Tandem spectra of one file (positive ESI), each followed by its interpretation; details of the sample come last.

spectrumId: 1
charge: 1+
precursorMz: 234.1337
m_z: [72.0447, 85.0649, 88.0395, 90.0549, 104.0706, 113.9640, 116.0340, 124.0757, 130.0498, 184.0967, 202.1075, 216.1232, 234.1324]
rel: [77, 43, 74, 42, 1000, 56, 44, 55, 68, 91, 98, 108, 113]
assignment: ["C3H6NO+", "C5H9O+", "C3H6NO2+", "C3H8NO2+", "C4H10NO2+", null, "C4H6NO3+", "C7H10NO+", "C5H8NO3+", "C9H14NO3+ (loss of CH6O2)", "C9H16NO4+ (loss of CH4O)", "C10H18NO4+ (loss of H2O)", "precursor"]
Assignment: The ion is C10H20NO5+. Likely class: Carboxylic acids and derivatives. Estimated probability 1.00. RT 1.5 min.

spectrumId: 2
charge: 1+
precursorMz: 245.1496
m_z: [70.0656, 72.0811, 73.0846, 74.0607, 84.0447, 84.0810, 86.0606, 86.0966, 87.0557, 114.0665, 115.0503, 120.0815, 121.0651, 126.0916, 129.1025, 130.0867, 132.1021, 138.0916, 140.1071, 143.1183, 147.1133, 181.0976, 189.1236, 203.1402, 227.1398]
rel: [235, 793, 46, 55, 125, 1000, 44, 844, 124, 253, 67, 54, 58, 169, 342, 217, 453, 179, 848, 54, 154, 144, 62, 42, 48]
assignment: ["C4H8N+", "C4H10N+", null, "C3H8NO+", "C4H6NO+", "C5H10N+", "C4H8NO+", "C5H12N+", "C3H7N2O+", null, "C4H7N2O2+", "C8H10N+", "C8H9O+", "C7H12NO+", "C6H13N2O+", "C6H12NO2+", "C6H14NO2+", "C8H12NO+", "C8H14NO+", "C7H15N2O+", "C6H15N2O2+ (loss of C5H6O2)", "C9H13N2O2+ (loss of C2H8O2)", "C8H17N2O3+ (loss of C3H4O)", "C9H19N2O3+ (loss of C2H2O)", "C11H19N2O3+ (loss of H2O)"]
Assignment: Ion C11H21N2O4+, likely [M+H]+ of C11H20N2O4; structure open. Likely class: Carboxylic acids and derivatives. Estimated probability 0.98. RT 0.7 min.

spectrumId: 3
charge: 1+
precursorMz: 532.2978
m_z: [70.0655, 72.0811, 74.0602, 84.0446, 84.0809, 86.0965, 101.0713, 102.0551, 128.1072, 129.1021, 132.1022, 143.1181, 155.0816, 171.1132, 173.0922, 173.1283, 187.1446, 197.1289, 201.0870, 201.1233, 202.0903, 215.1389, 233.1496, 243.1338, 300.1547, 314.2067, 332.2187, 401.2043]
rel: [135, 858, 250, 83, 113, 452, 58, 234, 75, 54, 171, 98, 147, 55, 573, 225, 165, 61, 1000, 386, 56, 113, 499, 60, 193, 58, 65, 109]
assignment: ["C4H8N+", "C4H10N+", "C3H8NO+", "C4H6NO+", "C5H10N+", "C5H12N+", "C4H9N2O+", "C4H8NO2+", "C7H14NO+", "C6H13N2O+", "C6H14NO2+", "C7H15N2O+", "C7H11N2O2+", "C8H15N2O2+", "C7H13N2O3+", "C8H17N2O2+", "C9H19N2O2+", "C10H17N2O2+", "C8H13N2O4+", "C9H17N2O3+", null, "C10H19N2O3+", "C10H21N2O4+", "C11H19N2O4+", "C13H22N3O5+", "C15H28N3O4+", "C15H30N3O5+", "C17H29N4O7+"]
Assignment: Ion C23H42N5O9+, likely [M+H]+ of C23H41N5O9; structure open. Likely class: Carboxylic acids and derivatives. Estimated probability 1.00. RT 2.6 min.

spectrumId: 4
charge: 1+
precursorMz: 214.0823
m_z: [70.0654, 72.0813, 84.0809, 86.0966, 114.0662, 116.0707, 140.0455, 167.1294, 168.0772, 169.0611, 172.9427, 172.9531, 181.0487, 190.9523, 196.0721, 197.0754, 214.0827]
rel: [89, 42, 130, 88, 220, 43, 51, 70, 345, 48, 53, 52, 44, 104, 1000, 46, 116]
assignment: ["C4H8N+", "C4H10N+", "C5H10N+", "C5H12N+", "C4H8N3O+", null, "C5H6N3O2+ (loss of C3H6O2)", null, "C7H10N3O2+ (loss of CH2O2)", "C7H9N2O3+ (loss of CH3NO)", null, null, null, null, "C8H10N3O3+ (loss of H2O)", null, "precursor"]
Assignment: Ion C8H12N3O4+, likely [M+H]+ of C8H11N3O4; structure open. Estimated probability 0.86. RT 0.6 min.

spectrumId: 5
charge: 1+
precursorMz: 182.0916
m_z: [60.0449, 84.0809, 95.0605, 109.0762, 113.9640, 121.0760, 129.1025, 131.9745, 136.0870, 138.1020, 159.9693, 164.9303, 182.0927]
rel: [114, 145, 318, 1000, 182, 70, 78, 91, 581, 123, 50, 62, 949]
assignment: ["C2H6NO+", "C5H10N+ (loss of C3H2N2O2)", "C5H7N2+ (loss of C3H5NO2)", "C6H9N2+ (loss of C2H3NO2)", null, "C7H9N2+ (loss of CH3NO2)", null, null, "C7H10N3+ (loss of CH2O2)", "C7H12N3+ (loss of CO2)", null, null, "precursor"]
Assignment: Ion C8H12N3O2+, likely [M+H]+ of C8H11N3O2; structure open. Estimated probability 0.95. RT 0.2 min.
Ranked candidates for C8H11N3O2 [M+H]+: CC1NC(C(=O)O)Cc2[nH]cnc21: 0.34 | CC1(C(=O)O)Cc2nc[nH]c2CN1: 0.05 | other: 0.61

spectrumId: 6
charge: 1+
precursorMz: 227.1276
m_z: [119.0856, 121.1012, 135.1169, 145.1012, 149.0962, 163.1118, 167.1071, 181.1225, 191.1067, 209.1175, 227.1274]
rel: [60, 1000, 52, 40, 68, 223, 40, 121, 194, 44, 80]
assignment: ["C9H11+", "C9H13+", "C10H15+ (loss of C2H4O4)", "C11H13+ (loss of CH6O4)", "C10H13O+ (loss of C2H6O3)", "C11H15O+ (loss of CH2O2 + H2O)", "C10H15O2+ (loss of C2H4O2)", "C11H17O2+ (loss of CH2O2)", "C12H15O2+ (loss of 2 H2O)", "C12H17O3+ (loss of H2O)", "precursor"]
Assignment: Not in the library, but it fragments like 2-Methyl-3-methoxy-4-phenylbutyric acid (COC(Cc1ccccc1)C(C)C(=O)O) offset by +18.0106 = +H2O. Ion formula C12H19O4+. Likely change: water added: a hydrated form, or a less dehydrated ion of the same compound. The link is tentative. RT 2.6 min.

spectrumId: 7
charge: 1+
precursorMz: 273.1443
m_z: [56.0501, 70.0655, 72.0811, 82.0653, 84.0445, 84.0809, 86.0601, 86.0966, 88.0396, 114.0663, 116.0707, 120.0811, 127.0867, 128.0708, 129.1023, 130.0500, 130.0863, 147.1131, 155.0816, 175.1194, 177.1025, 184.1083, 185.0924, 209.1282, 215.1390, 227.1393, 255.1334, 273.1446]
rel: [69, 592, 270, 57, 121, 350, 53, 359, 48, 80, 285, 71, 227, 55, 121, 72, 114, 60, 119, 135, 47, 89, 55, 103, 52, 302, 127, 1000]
assignment: ["C3H6N+", "C4H8N+", "C4H10N+", "C5H8N+", "C4H6NO+", "C5H10N+", "C4H8NO+", "C5H12N+", "C3H6NO2+", null, "C5H10NO2+", "C8H10N+", "C6H11N2O+", "C6H10NO2+", "C6H13N2O+", "C5H8NO3+", "C6H12NO2+", "C6H15N2O2+", "C7H11N2O2+", null, "C10H13N2O+ (loss of C2H8O4)", null, "C8H13N2O3+ (loss of C4H8O2)", "C11H17N2O2+ (loss of CH2O2 + H2O)", "C10H19N2O3+ (loss of C2H2O2)", "C11H19N2O3+ (loss of CH2O2)", "C12H19N2O4+ (loss of H2O)", "precursor"]
Assignment: Ion C12H21N2O5+, likely [M+H]+ of C12H20N2O5; structure open. Likely class: Carboxylic acids and derivatives. Estimated probability 0.96. RT 0.5 min.
Ranked candidates for C12H20N2O5 [M+H]+: NCCCCC(NC(=O)CC=CCC(=O)O)C(=O)O (in silico): 0.15 | NC(CCCCC(=O)O)C(=O)N1CCCC1C(=O)O: 0.06 | other: 0.79

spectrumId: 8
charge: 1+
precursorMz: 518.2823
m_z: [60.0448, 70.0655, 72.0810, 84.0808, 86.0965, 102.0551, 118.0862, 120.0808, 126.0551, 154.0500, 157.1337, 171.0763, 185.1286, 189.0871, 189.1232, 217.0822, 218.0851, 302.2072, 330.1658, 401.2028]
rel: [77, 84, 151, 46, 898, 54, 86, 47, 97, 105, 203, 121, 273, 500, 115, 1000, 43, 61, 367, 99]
assignment: ["C2H6NO+", "C4H8N+", "C4H10N+", "C5H10N+", "C5H12N+", "C4H8NO2+", "C5H12NO2+", "C8H10N+", "C6H8NO2+", "C7H8NO3+", "C8H17N2O+", "C7H11N2O3+", "C9H17N2O2+", "C7H13N2O4+", "C8H17N2O3+", "C8H13N2O5+", null, "C14H28N3O4+", "C14H24N3O6+", "C17H29N4O7+"]
Assignment: Ion C22H40N5O9+, likely [M+H]+ of C22H39N5O9; structure open. Likely class: Carboxylic acids and derivatives. Estimated probability 0.98. RT 2.6 min.

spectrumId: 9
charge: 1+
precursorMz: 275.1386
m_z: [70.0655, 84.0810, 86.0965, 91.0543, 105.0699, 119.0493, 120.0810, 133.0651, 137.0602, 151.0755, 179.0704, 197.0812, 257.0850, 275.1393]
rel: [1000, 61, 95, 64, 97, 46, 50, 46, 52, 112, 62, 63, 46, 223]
assignment: ["C4H8N+", "C5H10N+", "C5H12N+", "C7H7+", "C8H9+", "C8H7O+", "C8H10N+", "C9H9O+", "C8H9O2+", "C9H11O2+", "C10H11O3+ (loss of C5H8N2)", null, null, "precursor"]
Assignment: The ion is C15H19N2O3+. Likely class: Carboxylic acids and derivatives. Estimated probability 1.00. RT 2.3 min.

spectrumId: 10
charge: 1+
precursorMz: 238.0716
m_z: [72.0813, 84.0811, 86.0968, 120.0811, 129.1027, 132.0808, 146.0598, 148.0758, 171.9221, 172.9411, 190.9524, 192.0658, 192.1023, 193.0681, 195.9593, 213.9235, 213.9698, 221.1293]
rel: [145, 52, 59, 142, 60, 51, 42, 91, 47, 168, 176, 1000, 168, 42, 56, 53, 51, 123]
assignment: [null, null, null, "C8H10N+", null, "C9H10N+", "C9H8NO+ (loss of C2H4O4)", "C9H10NO+ (loss of C2H2O4)", null, null, null, "C10H10NO3+ (loss of CH2O2)", null, null, null, null, null, null]
Assignment: Ion C11H12NO5+, likely [M+H]+ of C11H11NO5; structure open. Estimated probability 0.91. RT 0.8 min.
Ranked candidates for C11H11NO5 [M+H]+: N-(carboxycarbonyl)-phenylalanine, O=C(O)C(=O)NC(Cc1ccccc1)C(=O)O: 0.40 | other: 0.60

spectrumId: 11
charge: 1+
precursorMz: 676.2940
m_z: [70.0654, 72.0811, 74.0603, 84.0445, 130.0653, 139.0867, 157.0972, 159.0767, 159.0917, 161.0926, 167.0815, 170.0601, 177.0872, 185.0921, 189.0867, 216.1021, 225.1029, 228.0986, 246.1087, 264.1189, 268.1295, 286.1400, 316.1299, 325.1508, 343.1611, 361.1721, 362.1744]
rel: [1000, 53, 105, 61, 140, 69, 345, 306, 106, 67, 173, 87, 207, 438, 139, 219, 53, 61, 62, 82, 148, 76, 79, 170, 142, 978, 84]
assignment: ["C4H8N+", "C4H10N+", "C3H8NO+", "C4H6NO+", "C9H8N+", "C7H11N2O+", "C7H13N2O2+", "C6H11N2O3+", "C10H11N2+", "C6H13N2O3+", "C8H11N2O2+", "C11H8NO+", "C6H13N2O4+", "C8H13N2O3+", "C7H13N2O4+", "C13H14NO2+", "C14H13N2O+", null, null, "C9H18N3O6+", null, null, null, null, null, null, null]
Assignment: Ion C30H42N7O11+, likely [M+H]+ of C30H41N7O11; structure open. Likely class: Polypeptides. Estimated probability 0.92. RT 2.2 min.

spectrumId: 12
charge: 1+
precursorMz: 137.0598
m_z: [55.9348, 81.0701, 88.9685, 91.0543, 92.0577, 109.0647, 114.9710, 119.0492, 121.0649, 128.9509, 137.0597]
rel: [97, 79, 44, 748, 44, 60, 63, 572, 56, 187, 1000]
assignment: [null, "C6H9+ (loss of C2O2)", null, "C7H7+ (loss of CH2O2)", null, "C7H9O+ (loss of CO)", null, "C8H7O+ (loss of H2O)", null, null, "precursor"]
Assignment: Ion C8H9O2+, likely [M+H]+ of C8H8O2; structure open. Estimated probability 0.99. RT 2.5 min.
Ranked candidates for C8H8O2 [M+H]+: Phenylacetic acid, O=C(O)Cc1ccccc1: 0.34 | 2'-Hydroxyacetophenone, CC(=O)c1ccccc1O: 0.05 | 3,4-Dihydroxystyrene, C=Cc1ccc(O)c(O)c1: 0.04 | other: 0.57

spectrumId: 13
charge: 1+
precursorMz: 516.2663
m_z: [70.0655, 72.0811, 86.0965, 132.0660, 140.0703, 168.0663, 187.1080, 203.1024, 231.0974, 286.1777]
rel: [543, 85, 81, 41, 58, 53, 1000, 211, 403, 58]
assignment: ["C4H8N+", "C4H10N+", "C5H12N+", "C5H10NO3+", "C7H10NO2+", "C8H10NO3+", "C8H15N2O3+", "C8H15N2O4+", "C9H15N2O5+", null]
Assignment: Ion C22H38N5O9+, likely [M+H]+ of C22H37N5O9; structure open. Estimated probability 0.97. RT 1.0 min.

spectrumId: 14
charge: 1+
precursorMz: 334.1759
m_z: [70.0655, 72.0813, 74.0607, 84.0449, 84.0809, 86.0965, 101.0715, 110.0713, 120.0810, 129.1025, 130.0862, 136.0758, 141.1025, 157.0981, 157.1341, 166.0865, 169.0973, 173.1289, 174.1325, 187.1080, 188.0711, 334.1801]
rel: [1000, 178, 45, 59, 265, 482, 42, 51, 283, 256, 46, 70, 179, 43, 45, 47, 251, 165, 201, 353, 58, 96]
assignment: ["C4H8N+", "C4H10N+", "C3H8NO+", "C4H6NO+", "C5H10N+", "C5H12N+", "C4H9N2O+", "C5H8N3+", "C8H10N+", "C6H13N2O+", "C6H12NO2+", "C8H10NO+", "C7H13N2O+", "C7H13N2O2+", "C8H17N2O+", "C9H12NO2+", "C8H13N2O2+", "C8H17N2O2+", null, "C8H15N2O3+", "C11H10NO2+", "precursor"]
Assignment: Ion C17H24N3O4+, likely [M+H]+ of C17H23N3O4; structure open. Estimated probability 0.98. RT 2.1 min.
Ranked candidates for C17H23N3O4 [M+H]+: Pro-Ala-Phe, CC(NC(=O)C1CCCN1)C(=O)NC(Cc1ccccc1)C(=O)O: 0.45 | Ala-Pro-Phe, CC(N)C(=O)N1CCCC1C(=O)NC(Cc1ccccc1)C(=O)O: 0.11 | Ala-Phe-Pro, CC(N)C(=O)NC(Cc1ccccc1)C(=O)N1CCCC1C(=O)O: 0.03 | other: 0.41

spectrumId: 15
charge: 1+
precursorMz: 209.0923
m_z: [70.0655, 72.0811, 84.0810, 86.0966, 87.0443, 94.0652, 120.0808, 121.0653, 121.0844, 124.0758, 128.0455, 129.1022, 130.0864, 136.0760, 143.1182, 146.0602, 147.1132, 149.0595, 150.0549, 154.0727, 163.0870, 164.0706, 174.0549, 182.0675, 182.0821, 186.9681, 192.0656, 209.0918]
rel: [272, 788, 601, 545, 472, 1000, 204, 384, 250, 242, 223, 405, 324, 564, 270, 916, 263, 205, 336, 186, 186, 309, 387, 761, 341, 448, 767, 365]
assignment: ["C4H8N+", "C4H10N+", "C5H10N+", null, "C4H7O2+", "C6H8N+", "C8H10N+ (loss of C2H3NO3)", "C8H9O+ (loss of C2H4N2O2)", null, "C7H10NO+ (loss of C3H3NO2)", null, null, null, "C8H10NO+ (loss of C2H3NO2)", null, "C9H8NO+ (loss of CH5NO2)", null, "C9H9O2+ (loss of CH4N2O)", "C8H8NO2+ (loss of C2H5NO)", null, "C9H11N2O+ (loss of CH2O2)", "C9H10NO2+ (loss of CH3NO)", "C10H8NO2+ (loss of H2O + NH3)", null, "C9H12NO3+ (loss of HCN)", null, "C10H10NO3+ (loss of NH3)", "precursor"]
Assignment: The ion is C10H13N2O3+. Estimated probability 1.00. RT 0.5 min.

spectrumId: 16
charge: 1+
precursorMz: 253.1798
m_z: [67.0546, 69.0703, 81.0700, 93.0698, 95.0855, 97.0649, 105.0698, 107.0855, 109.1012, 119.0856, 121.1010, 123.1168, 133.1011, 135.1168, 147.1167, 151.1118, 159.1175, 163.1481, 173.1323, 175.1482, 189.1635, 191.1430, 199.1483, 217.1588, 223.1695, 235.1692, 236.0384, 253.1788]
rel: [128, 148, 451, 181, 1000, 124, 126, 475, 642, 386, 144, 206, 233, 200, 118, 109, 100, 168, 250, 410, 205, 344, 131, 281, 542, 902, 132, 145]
assignment: ["C5H7+", "C5H9+", "C6H9+", "C7H9+", "C7H11+", "C6H9O+", "C8H9+", "C8H11+", "C8H13+", "C9H11+", "C9H13+", "C9H15+", "C10H13+", "C10H15+", "C11H15+", "C10H15O+", "C12H15+ (loss of C3H10O3)", "C12H19+ (loss of C3H6O3)", "C13H17+ (loss of C2H8O3)", "C13H19+ (loss of C2H6O3)", "C14H21+ (loss of CH2O2 + H2O)", "C13H19O+ (loss of C2H6O2)", "C15H19+ (loss of 3 H2O)", "C15H21O+ (loss of 2 H2O)", "C14H23O2+ (loss of CH2O)", "C15H23O2+ (loss of H2O)", null, "precursor"]
Assignment: Ion C15H25O3+, likely [M+H]+ of C15H24O3; structure open. Estimated probability 0.88. RT 2.6 min.

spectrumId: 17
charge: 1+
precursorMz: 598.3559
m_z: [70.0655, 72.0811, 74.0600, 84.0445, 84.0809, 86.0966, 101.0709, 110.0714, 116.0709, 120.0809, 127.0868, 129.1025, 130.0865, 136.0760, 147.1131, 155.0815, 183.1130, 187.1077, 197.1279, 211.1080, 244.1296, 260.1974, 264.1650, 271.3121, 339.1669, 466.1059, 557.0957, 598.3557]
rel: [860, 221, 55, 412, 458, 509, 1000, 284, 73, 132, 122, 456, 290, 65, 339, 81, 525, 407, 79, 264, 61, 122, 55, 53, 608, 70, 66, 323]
assignment: ["C4H8N+", "C4H10N+", "C3H8NO+", "C4H6NO+", "C5H10N+", "C5H12N+", "C4H9N2O+", "C5H8N3+", "C5H10NO2+", "C8H10N+", "C6H11N2O+", "C6H13N2O+", "C6H12NO2+", "C8H10NO+", "C6H15N2O2+", "C7H11N2O2+", "C9H15N2O2+", "C8H15N2O3+", "C10H17N2O2+", "C10H15N2O3+", null, "C12H26N3O3+", null, "C17H39N2+", "C15H23N4O5+", null, null, "precursor"]
Assignment: Ion C27H48N7O8+, likely [M+H]+ of C27H47N7O8; structure open. Likely class: Polypeptides. Estimated probability 0.98. RT 2.4 min.

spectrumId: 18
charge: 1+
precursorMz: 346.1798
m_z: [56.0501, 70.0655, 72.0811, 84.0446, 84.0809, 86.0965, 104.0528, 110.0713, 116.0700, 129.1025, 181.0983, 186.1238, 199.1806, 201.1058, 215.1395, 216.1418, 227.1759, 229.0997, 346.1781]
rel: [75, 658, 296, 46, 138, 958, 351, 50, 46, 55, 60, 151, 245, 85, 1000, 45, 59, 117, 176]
assignment: ["C3H6N+", "C4H8N+", "C4H10N+", "C4H6NO+", "C5H10N+", "C5H12N+", "C4H10NS+", "C5H8N3+", "C5H10NO2+", "C6H13N2O+", "C9H13N2O2+", "C8H16N3O2+", "C11H23N2O+", "C9H17N2OS+", "C10H19N2O3+", null, "C12H23N2O2+", "C10H17N2O2S+", "precursor"]
Assignment: Ion C15H28N3O4S+, likely [M+H]+ of C15H27N3O4S; structure open. Estimated probability 0.98. RT 1.9 min.
Ranked candidates for C15H27N3O4S [M+H]+: Met-Pro-Val, CSCCC(N)C(=O)N1CCCC1C(=O)NC(C(=O)O)C(C)C: 0.32 | other: 0.68

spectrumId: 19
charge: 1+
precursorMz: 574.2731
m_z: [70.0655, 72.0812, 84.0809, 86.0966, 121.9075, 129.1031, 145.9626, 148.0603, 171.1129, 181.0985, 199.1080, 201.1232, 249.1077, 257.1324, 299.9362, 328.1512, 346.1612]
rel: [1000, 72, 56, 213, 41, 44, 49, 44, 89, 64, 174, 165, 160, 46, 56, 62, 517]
assignment: ["C4H8N+", "C4H10N+", "C5H10N+", "C5H12N+", null, "C6H13N2O+", null, "C5H10NO4+", "C8H15N2O2+", null, "C9H15N2O3+", "C9H17N2O3+", "C9H17N2O6+", "C20H17+", null, "C14H22N3O6+", "C14H24N3O7+"]
Assignment: Ion C24H40N5O11+, likely [M+H]+ of C24H39N5O11; structure open. Likely class: Polypeptides. Estimated probability 0.98. RT 2.0 min.
Ranked candidates for C24H39N5O11 [M+H]+: CCC(C)C(NC(=O)C(N)CC(=O)O)C(=O)N1CCCC1C(=O)NC(C(=O)NC(CCC(=O)O)C(=O)O)C(C)O (in silico): 0.07 | CC(C)C(NC(=O)C(N)CCC(=O)O)C(=O)N1CCCC1C(=O)NC(C(=O)NC(CCC(=O)O)C(=O)O)C(C)O (in silico): 0.03 | CC(C)CC(N)C(=O)NC(CC(=O)O)C(=O)N1CCCC1C(=O)NC(C(=O)NC(CCC(=O)O)C(=O)O)C(C)O (in silico): 0.03 | other: 0.87

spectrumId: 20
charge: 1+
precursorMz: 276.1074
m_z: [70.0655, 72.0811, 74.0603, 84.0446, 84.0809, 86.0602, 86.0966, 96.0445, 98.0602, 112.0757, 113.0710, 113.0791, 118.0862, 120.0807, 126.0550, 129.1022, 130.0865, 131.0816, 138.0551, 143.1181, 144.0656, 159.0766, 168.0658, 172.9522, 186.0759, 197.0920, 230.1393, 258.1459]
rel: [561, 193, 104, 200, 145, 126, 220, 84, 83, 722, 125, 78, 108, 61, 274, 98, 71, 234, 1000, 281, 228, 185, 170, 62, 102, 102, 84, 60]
assignment: ["C4H8N+", "C4H10N+", "C3H8NO+", "C4H6NO+", "C5H10N+", "C4H8NO+", "C5H12N+", "C5H6NO+", "C5H8NO+", "C6H10NO+", null, null, "C5H12NO2+", "C8H10N+", "C6H8NO2+", null, "C6H12NO2+", null, "C7H8NO2+", null, "C6H10NO3+", null, "C8H10NO3+", null, "C8H12NO4+ (loss of C3H6O3)", null, null, null]
Assignment: The ion is C11H18NO7+. Estimated probability 0.97. RT 0.4 min.
Ranked candidates: N-Acetylmuramic Acid, CC(=O)NC1C(O)OC(CO)C(O)C1OC(C)C(=O)O as [M+H-H2O]+: 0.33 | CC(O)=NC1C2OCC(O2)C(O)C1OC(C)C(=O)O as [M+H]+: 0.26 | C=CC(=O)N(C(C)=O)C1C(O)OC(CO)C(O)C1O as [M+H]+: 0.21 | other: 0.20
